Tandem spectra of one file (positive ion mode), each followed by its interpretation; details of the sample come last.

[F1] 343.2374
(284.2008 | 1000) "C19H26NO+",
(243.1126 | 461) "C14H15N2O2+",
(205.0970 | 239) "C11H13N2O2+",
(186.0913 | 207) "C12H12NO+",
(245.1279 | 187) "C14H17N2O2+",
(326.2117 | 137) "C21H28NO2+",
(272.2009 | 129) "C18H26NO+",
(200.1069 | 117) "C13H14NO+",
(259.1117 | 107),
(244.1201 | 105) "C14H16N2O2+•",
(245.0960 | 97),
(233.1280 | 80) "C13H17N2O2+",
(230.1903 | 76) "C16H24N+",
(301.2271 | 73) "C19H29N2O+",
(325.2563 | 72),
(219.1128 | 67) "C12H15N2O2+",
(298.2163 | 67) "C20H28NO+",
(228.1018 | 65) "C14H14NO2+",
(193.0970 | 63) "C10H13N2O2+",
(308.2011 | 59) "C21H26NO+",
(172.0756 | 59) "C11H10NO+",
(259.1434 | 51) "C15H19N2O2+",
(258.1040 | 50),
(325.2262 | 40),
(270.1851 | 39),
(256.2057 | 36),
(273.1272 | 35),
(217.1012 | 35),
(266.1906 | 34),
(242.1902 | 31),
(242.1169 | 31),
(214.1224 | 31),
(214.0863 | 31)
Annotation: Ion C21H31N2O2+, likely [M+H]+ of C21H30N2O2; structure open. (p = 0.74). tR 5206 s. Collision energy 35.

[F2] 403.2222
(386.1956 | 1000) "C22H28NO5+",
(251.1024 | 574) "C12H15N2O4+",
(385.2115 | 459) "C22H29N2O4+",
(375.2274 | 309) "C21H31N2O4+",
(274.1799 | 218) "C17H24NO2+",
(387.1989 | 205),
(347.2325 | 170) "C20H31N2O3+",
(262.0708 | 127) "C13H12NO5+",
(340.1905 | 108) "C21H26NO3+",
(291.0972 | 88) "C14H15N2O5+",
(358.2015 | 86) "C21H28NO4+",
(368.1853 | 80) "C22H26NO4+",
(357.2168 | 67) "C21H29N2O3+",
(376.2310 | 65),
(274.0706 | 63) "C14H12NO5+",
(252.1059 | 58),
(233.0919 | 57) "C12H13N2O3+",
(279.0973 | 51) "C13H15N2O5+",
(234.0758 | 48) "C12H12NO4+",
(348.2357 | 42),
(292.1906 | 36),
(257.1531 | 36),
(275.1836 | 33),
(341.1941 | 30)
Annotation: Composition C22H31N2O5+; not identified further. (p = 1.00). tR 4726 s. Collision energy 35.

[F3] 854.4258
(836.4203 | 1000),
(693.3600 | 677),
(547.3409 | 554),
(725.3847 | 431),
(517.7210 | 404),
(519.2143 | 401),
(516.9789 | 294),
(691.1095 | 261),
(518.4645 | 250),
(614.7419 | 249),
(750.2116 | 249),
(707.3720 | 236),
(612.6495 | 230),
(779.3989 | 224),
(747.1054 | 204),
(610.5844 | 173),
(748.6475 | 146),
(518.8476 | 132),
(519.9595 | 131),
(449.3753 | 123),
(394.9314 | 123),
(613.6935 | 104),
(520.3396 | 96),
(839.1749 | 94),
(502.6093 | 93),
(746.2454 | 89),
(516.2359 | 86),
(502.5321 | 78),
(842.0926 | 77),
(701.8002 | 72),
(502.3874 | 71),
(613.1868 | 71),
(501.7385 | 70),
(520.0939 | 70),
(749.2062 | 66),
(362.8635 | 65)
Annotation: Unassigned. tR 4815 s. Collision energy 35.

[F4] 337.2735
(263.2367 | 1000) "C18H31O+",
(245.2261 | 661) "C18H29+",
(149.1325 | 139) "C11H17+",
(189.1637 | 134) "C14H21+",
(147.1167 | 130) "C11H15+",
(175.1483 | 126) "C13H19+",
(161.1325 | 108) "C12H17+",
(163.1478 | 85) "C12H19+",
(133.1011 | 83) "C10H13+",
(135.1168 | 74) "C10H15+",
(203.1793 | 58) "C15H23+",
(319.2631 | 53) "C21H35O2+",
(151.1481 | 53) "C11H19+",
(177.1641 | 50) "C13H21+",
(207.1739 | 38),
(185.1925 | 31)
Annotation: Composition C21H37O3+; not identified further. (p = 1.00). tR 5089 s. Collision energy 35.

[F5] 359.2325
(342.2059 | 1000) "C21H28NO3+",
(314.2115 | 212) "C20H28NO2+",
(276.1958 | 195) "C17H26NO2+",
(341.2224 | 127) "C21H29N2O2+",
(324.1958 | 106) "C21H26NO2+",
(282.1851 | 77) "C19H24NO+",
(300.1959 | 71) "C19H26NO2+",
(296.2010 | 65) "C20H26NO+",
(331.2381 | 61) "C20H31N2O2+",
(259.1692 | 52) "C17H23O2+",
(343.2097 | 42),
(313.2273 | 40) "C20H29N2O+",
(150.0548 | 38),
(317.2227 | 36)
Annotation: Composition C21H31N2O3+; not identified further. (p = 0.99). tR 4703 s. Collision energy 35.

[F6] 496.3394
(478.3289 | 1000) "C24H49NO6P+",
(184.0730 | 983) "C5H15NO4P+",
(479.3323 | 435),
(185.0763 | 57)
Annotation: Composition C24H51NO7P+; not identified further. (p = 0.98). tR 5343 s. Collision energy 35.

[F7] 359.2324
(342.2061 | 1000) "C21H28NO3+",
(341.2227 | 142) "C21H29N2O2+",
(276.1961 | 142) "C17H26NO2+",
(314.2121 | 141) "C20H28NO2+",
(324.1962 | 111) "C21H26NO2+",
(343.2102 | 106),
(331.2383 | 69) "C20H31N2O2+",
(300.1962 | 67) "C19H26NO2+",
(282.1856 | 64) "C19H24NO+",
(296.2012 | 42) "C20H26NO+",
(259.1695 | 42) "C17H23O2+",
(317.2231 | 32)
Annotation: Composition C21H31N2O3+; not identified further. (p = 0.99). tR 4712 s. Collision energy 35.

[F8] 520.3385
(184.0730 | 1000) "C5H15NO4P+",
(502.3289 | 886) "C26H49NO6P+",
(503.3326 | 308),
(337.2731 | 68) "C21H37O3+",
(185.0764 | 54)
Annotation: Ion C26H51NO7P+, likely [M+H]+ of C26H50NO7P; structure open. Class: Glycerophospholipids. (p = 0.94). tR 4969 s. Collision energy 35.

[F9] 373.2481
(356.2219 | 1000) "C22H30NO3+",
(341.2224 | 679) "C21H29N2O2+",
(203.0701 | 507) "C12H11O3+",
(313.1798 | 431) "C20H25O3+",
(324.1958 | 430) "C21H26NO2+",
(290.2115 | 190) "C18H28NO2+",
(323.2119 | 153) "C21H27N2O+",
(338.2113 | 130) "C22H28NO2+",
(282.1852 | 125) "C19H24NO+",
(314.2115 | 116) "C20H28NO2+",
(330.2065 | 106) "C20H28NO3+",
(296.2009 | 99) "C20H26NO+",
(220.0967 | 97) "C12H14NO3+",
(295.1690 | 89) "C20H23O2+",
(287.2005 | 85) "C19H27O2+",
(355.2379 | 78) "C22H31N2O2+",
(345.2536 | 76) "C21H33N2O2+",
(230.0811 | 67) "C13H12NO3+",
(357.2253 | 65),
(302.2114 | 61) "C19H28NO2+",
(258.1125 | 58) "C15H16NO3+",
(328.2273 | 56) "C21H30NO2+",
(258.1851 | 54) "C17H24NO+",
(285.1848 | 37),
(248.1156 | 37),
(300.1954 | 35),
(243.1016 | 35),
(313.2265 | 31)
Annotation: Ion C22H33N2O3+, likely [M+H]+ of C22H32N2O3; structure open. (p = 0.84). tR 4956 s. Collision energy 35.

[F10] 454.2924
(313.2731 | 1000) "C19H37O3+",
(436.2812 | 604) "C21H43NO6P+",
(314.2765 | 245),
(437.2847 | 145),
(393.2393 | 67) "C19H38O6P+"
Annotation: Level 3: LPE 16:0 | C21H44NO7P | [M+H]+. tR 5015 s. Collision energy 35.

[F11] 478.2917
(337.2739 | 1000) "C21H37O3+",
(338.2774 | 245)
Annotation: Composition C23H45NO7P+; not identified further. Class: Glycerophospholipids. (p = 0.92). tR 4680 s. Collision energy 35.

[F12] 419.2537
(401.2427 | 1000) "C23H33N2O4+",
(402.2271 | 768) "C23H32NO5+",
(239.1023 | 340) "C11H15N2O4+",
(383.2323 | 205) "C23H31N2O3+",
(384.2171 | 159) "C23H30NO4+",
(259.1689 | 133) "C17H23O2+",
(403.2304 | 114),
(144.0653 | 113) "C6H10NO3+",
(258.1848 | 109) "C17H24NO+",
(276.1956 | 85) "C17H26NO2+",
(373.2480 | 77) "C22H33N2O3+",
(324.1956 | 49) "C21H26NO2+",
(193.1583 | 45) "C13H21O+",
(260.0914 | 39),
(210.0759 | 39),
(267.0970 | 37),
(249.0868 | 37),
(222.0759 | 36),
(374.2334 | 35),
(241.1582 | 33),
(391.2590 | 32),
(225.0865 | 32)
Annotation: Composition C23H35N2O5+; not identified further. (p = 0.98). tR 4677 s. Collision energy 35.

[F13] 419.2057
(231.0502 | 1000) "C9H11O7+",
(151.0391 | 466) "C8H7O3+",
(255.0504 | 237) "C11H11O7+",
(169.0497 | 187) "C8H9O4+",
(323.1644 | 103) "C21H23O3+",
(307.0821 | 83) "C15H15O7+",
(401.1959 | 82) "C23H29O6+",
(363.1732 | 61),
(281.0666 | 59) "C13H13O7+",
(321.0991 | 53),
(331.1893 | 40) "C20H27O4+",
(315.1965 | 39),
(335.1112 | 38),
(261.1863 | 38),
(345.1686 | 38),
(207.1747 | 34),
(313.1812 | 34),
(229.1603 | 32),
(249.1850 | 32),
(327.6664 | 31)
Annotation: Tentative composition C23H31O7+. (p = 0.63). tR 5285 s. Collision energy 35.

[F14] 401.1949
(313.1793 | 1000) "C20H25O3+",
(339.1950 | 876) "C22H27O3+",
(317.1014 | 745) "C17H17O6+",
(243.1740 | 667) "C17H23O+",
(355.1900 | 660) "C22H27O4+",
(303.0859 | 559) "C16H15O6+",
(383.1851 | 511) "C23H27O5+",
(283.1688 | 496) "C19H23O2+",
(155.0853 | 383) "C12H11+",
(263.0545 | 363) "C13H11O6+",
(331.1169 | 342) "C18H19O6+",
(255.1739 | 298) "C18H23O+",
(229.0855 | 270) "C14H13O3+",
(341.1725 | 237),
(141.0696 | 235) "C11H9+",
(285.1844 | 221) "C19H25O2+",
(215.1428 | 219) "C15H19O+",
(295.1690 | 217) "C20H23O2+",
(169.1008 | 197) "C13H13+",
(340.1978 | 180),
(225.1634 | 173) "C17H21+",
(153.0697 | 170) "C12H9+",
(271.1689 | 163) "C18H23O2+",
(229.1583 | 151) "C16H21O+",
(267.1737 | 151) "C19H23O+",
(281.1527 | 151) "C19H21O2+",
(356.1931 | 142),
(211.1479 | 139) "C16H19+",
(314.1828 | 134),
(183.0804 | 134) "C13H11O+",
(167.0852 | 130) "C13H11+",
(171.0802 | 128) "C12H11O+",
(159.0801 | 125) "C11H11O+",
(243.1017 | 121) "C15H15O3+",
(145.0644 | 115) "C10H9O+",
(225.0908 | 114) "C15H13O2+"
Annotation: Tentative composition C23H29O6+. (p = 0.87). tR 5263 s. Collision energy 35.

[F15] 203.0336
(203.0335 | 1000) "C11H7O4+ precursor",
(159.0439 | 374) "C10H7O2+",
(147.0439 | 162) "C9H7O2+",
(175.0388 | 83) "C10H7O3+",
(131.0490 | 21) "C9H7O+"
Annotation: Ion C11H7O4+, likely [M+H]+ of C11H6O4; structure open. Class: Coumarins and derivatives. (p = 1.00). tR 5202 s. Collision energy 35.
Structure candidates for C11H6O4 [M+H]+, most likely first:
- Bergaptol, O=c1ccc2c(O)c3ccoc3cc2o1 30%
- Isobergaptol, O=c1ccc2c(O)cc3occc3c2o1 7%
- other 63%

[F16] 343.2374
(284.2010 | 1000) "C19H26NO+",
(343.2381 | 831) "C21H31N2O2+ precursor",
(243.1131 | 531) "C14H15N2O2+",
(205.0973 | 445) "C11H13N2O2+",
(186.0915 | 334) "C12H12NO+",
(245.1288 | 170) "C14H17N2O2+",
(326.2122 | 170) "C21H28NO2+",
(200.1071 | 166) "C13H14NO+",
(193.0973 | 140) "C10H13N2O2+",
(233.1287 | 135) "C13H17N2O2+",
(172.0758 | 126) "C11H10NO+",
(272.2014 | 115) "C18H26NO+",
(219.1130 | 102) "C12H15N2O2+",
(230.1906 | 84) "C16H24N+",
(160.0757 | 81) "C10H10NO+",
(228.1021 | 74) "C14H14NO2+",
(298.2172 | 72) "C20H28NO+",
(244.1216 | 66),
(174.0914 | 63) "C11H12NO+",
(162.0913 | 60) "C10H12NO+",
(325.2281 | 57) "C21H29N2O+",
(188.0708 | 53) "C11H10NO2+",
(308.2015 | 51) "C21H26NO+",
(259.1445 | 51) "C15H19N2O2+",
(214.1228 | 47) "C14H16NO+",
(256.2065 | 45) "C18H26N+",
(176.0707 | 43) "C10H10NO2+",
(214.0865 | 41) "C13H12NO2+",
(231.1131 | 41) "C13H15N2O2+",
(285.2047 | 39),
(188.1071 | 39),
(266.1906 | 38),
(270.1856 | 36),
(242.1906 | 35)
Annotation: Ion C21H31N2O2+, likely [M+H]+ of C21H30N2O2; structure open. (p = 0.74). tR 5101 s. Collision energy 35.

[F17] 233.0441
(173.0232 | 1000),
(233.0441 | 829) "C12H9O5+ precursor",
(218.0210 | 540) "C11H6O5+•",
(205.0495 | 113) "C11H9O4+",
(189.0546 | 39),
(219.0244 | 35)
Annotation: Composition C12H9O5+; not identified further. Class: Coumarins and derivatives. (p = 1.00). tR 5159 s. Collision energy 35.

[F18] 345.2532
(345.2532 | 1000) "C21H33N2O2+ precursor",
(162.0913 | 801) "C10H12NO+",
(286.2164 | 799) "C19H28NO+",
(206.1049 | 451) "C11H14N2O2+•",
(205.0971 | 427) "C11H13N2O2+",
(328.2273 | 381) "C21H30NO2+",
(207.1128 | 344) "C11H15N2O2+",
(189.0784 | 282) "C11H11NO2+•",
(148.0756 | 231) "C9H10NO+",
(160.0756 | 173) "C10H10NO+",
(174.0913 | 153) "C11H12NO+",
(188.0705 | 149) "C11H10NO2+",
(161.0834 | 148) "C10H11NO+•",
(300.2323 | 100) "C20H30NO+",
(193.0970 | 91) "C10H13N2O2+",
(232.2059 | 85) "C16H26N+",
(274.2165 | 64) "C18H28NO+",
(188.1069 | 62) "C12H14NO+",
(176.0705 | 61) "C10H10NO2+",
(244.2059 | 58) "C17H26N+",
(147.0678 | 53),
(163.0865 | 39),
(268.2059 | 38) "C19H26N+",
(310.2164 | 34) "C21H28NO+"
Annotation: Ion C21H33N2O2+, likely [M+H]+ of C21H32N2O2; structure open. (p = 0.86). tR 5069 s. Collision energy 35.

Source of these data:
Listed for the study as a whole: Petroselinum crispum, blank sample
MS platform: LTQ-FT (Thermo Fisher Scientific)
Sample: treatment: cultivation shelf grown; tissue: root; organism: Petroselinum crispum
Data set: LC-MS analysis of parsley
